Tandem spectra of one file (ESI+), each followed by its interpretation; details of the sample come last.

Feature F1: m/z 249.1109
INTENSE: 133.064 [C9H9O+]. MODERATE: 249.111 [C14H17O4+ (precursor)]. FAINT: 69.035, 105.068, 143.085 [C11H11+], 171.115, 219.119, 231.100, 234.136.
Best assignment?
Ion formula C14H17O4+; adduct and structure open. RT = 1.2 min

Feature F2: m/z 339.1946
INTENSE: 189.127 [C13H17O+]. MODERATE: 133.065 [C9H9O+]. FAINT: 339.196 [C22H27O3+ (precursor)].
Best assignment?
Ion formula C22H27O3+; adduct and structure open. RT = 1.5 min

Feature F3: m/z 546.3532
INTENSE: 546.355 [C28H53NO7P+ (precursor)]. MODERATE: 184.073 [C5H15NO4P+]. FAINT: 86.097, 104.107 [C5H14NO+], 125.000 [C2H6O4P+], 363.294, 528.344 [C28H51NO6P+ (H2O lost)], 544.621.
Best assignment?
Lipid: LPC 20:3 (C28H52NO7P, [M+H]+). The chain is known only by its carbons and double bonds. RT = 1.5 min

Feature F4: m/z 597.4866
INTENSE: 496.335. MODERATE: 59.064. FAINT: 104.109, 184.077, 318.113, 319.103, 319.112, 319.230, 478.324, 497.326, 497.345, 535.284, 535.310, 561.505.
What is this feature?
Not annotated. RT = 1.6 min

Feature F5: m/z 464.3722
INTENSE: 223.169 [C14H23O2+], 447.347 [C28H47O4+ (NH3 lost)], 464.375 [C28H50NO4+ (precursor)]. MODERATE: 163.149 [C12H19+], 205.158 [C14H21O+], 401.341 [C27H45O2+ (CH5NO2 lost)], 411.324 [C28H43O2+ (2 H2O + NH3 lost)], 429.336 [C28H45O3+ (H2O + NH3 lost)]. FAINT: 135.082, 149.094, 153.091 [C9H13O2+], 167.107 [C10H15O2+], 177.160, 187.148 [C14H19+], 271.187, 279.231 [C18H31O2+], 309.220, 369.308, 383.338, 387.327 [C26H43O2+ (C2H7NO2 lost)], 393.312 [C28H41O+ (H9NO3 lost)], 447.176.
Which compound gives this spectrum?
Tentative composition C28H50NO4+. RT = 1.6 min

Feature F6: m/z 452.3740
INTENSE: 389.341 [C26H45O2+ (CH5NO2 lost)], 417.335 [C27H45O3+ (H2O + NH3 lost)], 452.375 [C27H50NO4+ (precursor)]. MODERATE: 279.233 [C18H31O2+], 399.328 [C27H43O2+ (2 H2O + NH3 lost)], 435.347 [C27H47O4+ (NH3 lost)]. FAINT: 371.329 [C26H43O+ (CH7NO3 lost)], 375.334.
What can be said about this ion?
Ion formula C27H50NO4+; adduct and structure open. RT = 1.7 min

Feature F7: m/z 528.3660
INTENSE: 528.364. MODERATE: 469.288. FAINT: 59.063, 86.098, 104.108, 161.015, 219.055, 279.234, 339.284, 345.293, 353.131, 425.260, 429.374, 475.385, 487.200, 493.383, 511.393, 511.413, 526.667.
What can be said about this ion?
No confident match or formula. RT = 1.8 min

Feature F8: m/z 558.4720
INTENSE: 281.248 [C18H33O2+], 317.269 [C18H37O4+], 558.471 [C32H64NO6+ (precursor)]. MODERATE: 263.236 [C18H31O+], 299.259 [C18H35O3+], 505.425 [C32H57O4+ (2 H2O + NH3 lost)], 523.438 [C32H59O5+ (H2O + NH3 lost)], 541.448 [C32H61O6+ (NH3 lost)]. FAINT: 189.163 [C14H21+], 207.174 [C14H23O+], 225.185 [C14H25O2+], 245.226 [C18H29+], 487.418.
What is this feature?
Tentative composition C32H64NO6+. RT = 1.8 min

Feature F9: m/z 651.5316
INTENSE: 651.531 [C38H71N2O6+ (precursor)]. FAINT: 59.061 [C2H7N2+], 219.175 [C15H23O+], 548.299, 595.262, 595.289, 633.517 [C38H69N2O5+ (H2O lost)].
What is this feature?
Ion formula C38H71N2O6+; adduct and structure open. This ion alone may not settle the call. RT = 1.9 min

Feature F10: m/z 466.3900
INTENSE: 403.359 [C27H47O2+ (CH5NO2 lost)], 413.343 [C28H45O2+ (2 H2O + NH3 lost)], 431.353 [C28H47O3+ (H2O + NH3 lost)], 449.360 [C28H49O4+ (NH3 lost)], 466.388 [C28H52NO4+ (precursor)]. MODERATE: 389.344. FAINT: 81.070, 223.166, 277.208, 279.231 [C18H31O2+], 291.229, 301.250, 305.239, 333.280, 347.289, 385.344 [C27H45O+ (CH7NO3 lost)], 395.333 [C28H43O+ (H9NO3 lost)], 405.371, 412.027.
Best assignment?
Ion formula C28H52NO4+; adduct and structure open. RT = 2.0 min

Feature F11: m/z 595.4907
INTENSE: 559.476 [C36H63O4+ (2 H2O lost)], 577.483 [C36H65O5+ (H2O lost)], 595.490 [C36H67O6+ (precursor)]. MODERATE: 560.475. FAINT: 185.117, 263.238, 277.216, 279.233 [C18H31O2+], 316.199, 317.118, 391.359 [C26H47O2+], 405.373 [C27H49O2+], 435.348 [C27H47O4+], 463.376, 535.313, 535.367, 541.451, 542.465, 578.496.
Annotation?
Likely formula C36H66O6 ([M+H]+, ion C36H67O6+). RT = 2.2 min

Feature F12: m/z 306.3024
INTENSE: 107.071 [C4H11O3+], 289.274 [C17H37O3+ (NH3 lost)]. MODERATE: 89.061. FAINT: 57.071 [C4H9+], 71.085 [C5H11+], 79.057, 113.057, 253.206, 289.205.
Best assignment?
Likely formula C17H36O3 ([M+NH4]+, ion C17H40NO3+). Likely class: Organooxygen compounds. RT = 2.3 min.
Ranked candidates for C17H36O3 [M+NH4]+: 2-(2-tridecoxyethoxy)ethanol, CCCCCCCCCCCCCOCCOCCO: 44%; 2-[2-(11-methyldodecoxy)ethoxy]ethanol, CC(C)CCCCCCCCCCOCCOCCO: 3%; other: 53%

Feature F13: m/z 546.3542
INTENSE: 487.280 [C23H45NaO7P+ (C3H9N lost)], 546.354 [C26H54NNaO7P+ (precursor)]. FAINT: 104.107 [C5H14NO+], 146.981 [C2H5NaO4P+], 341.306 [C21H41O3+].
What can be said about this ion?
[M+Na]+ of LPC 18:0, C26H54NO7P; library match, given at the level the spectrum supports. The spectrum gives chain length, not branching or attachment site. Compound class: lysophosphatidylcholine. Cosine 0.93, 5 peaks. RT = 2.4 min

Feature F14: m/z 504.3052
INTENSE: 504.308 [C23H48NNaO7P+ (precursor)]. MODERATE: 461.266 [C21H43NaO7P+ (C2H5N lost)]. FAINT: 341.303 [C21H41O3+], 377.094, 378.099, 443.257.
Best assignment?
C23H48NO7P, seen as [M+Na]+: LPE 18:0. The spectrum gives chain length, not branching or attachment site. (lysophosphatidylethanolamine). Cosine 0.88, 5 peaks. RT = 2.5 min

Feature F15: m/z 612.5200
INTENSE: 577.485 [C36H65O5+ (H2O + NH3 lost)], 595.494 [C36H67O6+ (NH3 lost)]. MODERATE: 279.232 [C18H31O2+], 405.373 [C27H49O2+], 435.347, 559.472 [C36H63O4+ (2 H2O + NH3 lost)], 612.521 [C36H70NO6+ (precursor)]. FAINT: 281.249, 297.244 [C18H33O3+], 315.253 [C18H35O4+], 375.365, 391.360, 417.345, 541.465 [C36H61O3+ (H9NO3 lost)].
Identity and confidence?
Likely formula C36H66O6 ([M+NH4]+, ion C36H70NO6+). RT = 2.6 min

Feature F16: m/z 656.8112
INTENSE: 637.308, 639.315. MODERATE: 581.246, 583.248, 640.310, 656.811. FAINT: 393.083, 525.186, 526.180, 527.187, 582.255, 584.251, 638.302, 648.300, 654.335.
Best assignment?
No confident match or formula. RT = 2.6 min

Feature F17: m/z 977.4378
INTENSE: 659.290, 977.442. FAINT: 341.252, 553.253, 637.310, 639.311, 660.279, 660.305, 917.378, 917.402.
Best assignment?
No annotation. RT = 2.7 min

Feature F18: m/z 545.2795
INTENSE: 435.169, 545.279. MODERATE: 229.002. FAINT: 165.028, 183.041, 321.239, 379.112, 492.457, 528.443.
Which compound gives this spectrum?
Unknown. RT = 3.0 min

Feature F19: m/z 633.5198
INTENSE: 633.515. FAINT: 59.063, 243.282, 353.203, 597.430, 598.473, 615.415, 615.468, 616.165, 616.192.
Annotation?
Unknown. RT = 3.1 min

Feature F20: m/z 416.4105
INTENSE: 381.374 [C25H49O2+ (H2O + NH3 lost)]. MODERATE: 363.364 [C25H47O+ (2 H2O + NH3 lost)], 416.411 [C25H54NO3+ (precursor)]. FAINT: 85.103, 119.084, 135.118 [C10H15+], 139.112 [C9H15O+], 261.258, 269.254, 281.243, 283.172, 297.279, 311.289, 345.354, 399.333.
Identity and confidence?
Likely formula C25H50O3 ([M+NH4]+, ion C25H54NO3+). Likely class: Fatty Acyls. RT = 3.2 min.
Ranked candidates for C25H50O3 [M+NH4]+: 17-hydroxypentacosanoic acid, CCCCCCCCC(O)CCCCCCCCCCCCCCCC(=O)O: 7%; 13-hydroxypentacosanoic acid, CCCCCCCCCCCCC(O)CCCCCCCCCCCC(=O)O (in silico): 7%; 16-hydroxypentacosanoic acid, CCCCCCCCCC(O)CCCCCCCCCCCCCCC(=O)O: 6%; 18-hydroxypentacosanoic acid, CCCCCCCC(O)CCCCCCCCCCCCCCCCC(=O)O: 5%; 15-Hydroxy-pentacosanoic acid, CCCCCCCCCCC(O)CCCCCCCCCCCCCC(=O)O: 5%; other: 70%

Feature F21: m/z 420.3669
INTENSE: 385.332 [C23H45O4+ (H2O + NH3 lost)], 403.342 [C23H47O5+ (NH3 lost)]. FAINT: 420.362.
What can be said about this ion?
Likely formula C23H46O5 ([M+NH4]+, ion C23H50NO5+). RT = 3.5 min.
Ranked candidates for C23H46O5 [M+NH4]+: [3-hydroxy-2,2-bis(hydroxymethyl)propyl] octadecanoate, CCCCCCCCCCCCCCCCCC(=O)OCC(CO)(CO)CO: 7%; CC(C)CCCCCCCCCCCCCCC(=O)OCC(CO)(CO)CO: 5%; other: 88%

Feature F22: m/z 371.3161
INTENSE: 129.055 [C6H9O3+], 259.192 [C14H27O4+], 371.318 [C22H43O4+ (precursor)]. MODERATE: 59.064, 101.061, 111.044 [C6H7O2+], 147.062, 241.183. FAINT: 55.060, 57.072, 71.086 [C5H11+], 83.048, 113.130, 133.069, 354.367.
Best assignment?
Ion formula C22H43O4+; adduct and structure open. This ion alone may not settle the call. RT = 4.2 min

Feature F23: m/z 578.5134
INTENSE: 561.485 [C36H65O4+ (NH3 lost)], 578.515 [C36H68NO4+ (precursor)]. MODERATE: 543.478 [C36H63O3+ (H2O + NH3 lost)]. FAINT: 279.232, 280.235, 301.144, 449.364, 525.466 [C36H61O2+ (2 H2O + NH3 lost)], 560.479.
Which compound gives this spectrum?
Likely formula C36H64O4 ([M+NH4]+, ion C36H68NO4+). Likely class: Fatty Acyls. RT = 4.2 min.
Ranked candidates for C36H64O4 [M+NH4]+: CCCCCCC1C=CC(CCCCCCCC(=O)O)C(C=CCCCCCCCC(=O)O)C1CCCCCC: 30%; CCCCCC=CCC1C(CCCCCC)C=CC(CCCCCCCC(=O)O)C1CCCCCCCC(=O)O: 13%; CCCCCC1C=CC(CCCCCCCCC(=O)O)C(C=CCCCCCCCCC(=O)O)C1CCCCC: 9%; other: 48%

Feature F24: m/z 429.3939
INTENSE: 109.101 [C8H13+], 393.373 [C26H49O2+ (2 H2O lost)], 411.384 [C26H51O3+ (H2O lost)]. MODERATE: 429.389 [C26H53O4+ (precursor)]. FAINT: 67.056, 81.069, 127.111 [C8H15O+], 165.091, 267.269 [C18H35O+], 383.327.
Identity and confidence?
Likely formula C26H52O4 ([M+H]+, ion C26H53O4+). Likely class: Fatty Acyls. RT = 4.6 min

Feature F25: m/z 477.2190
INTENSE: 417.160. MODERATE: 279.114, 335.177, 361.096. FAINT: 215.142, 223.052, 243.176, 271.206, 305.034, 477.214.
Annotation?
Not annotated. RT = 4.6 min

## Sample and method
Organism listed for the study: Homo sapiens
Method: reversed-phase LC-MS QTOF positive mode
Neuropathy: Neuropathy
Clinical group: Pre-diabetic
Title: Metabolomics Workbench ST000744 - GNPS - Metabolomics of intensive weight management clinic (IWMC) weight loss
